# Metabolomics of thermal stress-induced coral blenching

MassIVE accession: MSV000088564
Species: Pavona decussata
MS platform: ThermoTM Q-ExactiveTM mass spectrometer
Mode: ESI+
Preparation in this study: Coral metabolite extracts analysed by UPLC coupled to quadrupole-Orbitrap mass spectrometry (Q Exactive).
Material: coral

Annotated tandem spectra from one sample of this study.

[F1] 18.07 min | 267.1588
267.1588 <619>(C15H23O4+ (precursor))  250.1504 <77>  249.1484 <607>(C15H21O3+ (H2O lost))  231.1381 <77>(C15H19O2+ (2 H2O lost))  221.1540 <110>(C14H21O2+ (CH2O2 lost))  213.1272 <111>(C15H17O+ (3 H2O lost))  203.1432 <134>(C14H19O+ (CH2O2 + H2O lost))  185.1327 <79>(C14H17+ (CH6O4 lost))  175.1475 <66>(C13H19+ (C2H4O4 lost))  138.0629 <46>  137.0597 <999>(C8H9O2+ (C7H14O2 lost))  125.0595 <56>(C7H9O2+ (C8H14O2 lost))  119.0855 <46>(C9H11+ (C6H12O4 lost))  111.0441 <113>(C6H7O2+ (C9H16O2 lost))  107.0858 <133>(C8H11+ (C7H12O4 lost))  81.0703 <62>(C6H9+ (C9H14O4 lost))
ID: Ion formula C15H23O4+; adduct and structure open.

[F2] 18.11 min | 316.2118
299.2010 <47>  281.1751 <57>(C16H25O4+ (H2O + NH3 lost))  268.1617 <101>  267.1590 <999>(C15H23O4+ (CH7NO lost))  250.1521 <44>  249.1483 <352>(C15H21O3+ (CH9NO2 lost))  231.1364 <61>  221.1541 <55>(C14H21O2+ (C2H9NO3 lost))  213.1282 <43>(C15H17O+ (CH13NO4 lost))  137.0599 <158>(C8H9O2+ (C8H21NO3 lost))  65.9899 <180>
ID: Likely formula C16H26O5 ([M+NH4]+, ion C16H30NO5+).

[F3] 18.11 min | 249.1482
249.1488 <114>(C15H21O3+ (precursor))  213.1278 <60>(C15H17O+ (2 H2O lost))  203.1431 <81>(C14H19O+ (CH2O2 lost))  185.1324 <66>(C14H17+ (CH2O2 + H2O lost))  138.0633 <67>  137.0597 <999>(C8H9O2+ (C7H12O lost))  125.0600 <49>(C7H9O2+ (C8H12O lost))  111.0441 <102>(C6H7O2+ (C9H14O lost))  107.0857 <117>(C8H11+ (C7H10O3 lost))  81.0704 <57>(C6H9+ (C9H12O3 lost))  79.0546 <41>(C6H7+ (C9H14O3 lost))
ID: Ion formula C15H21O3+; adduct and structure open.
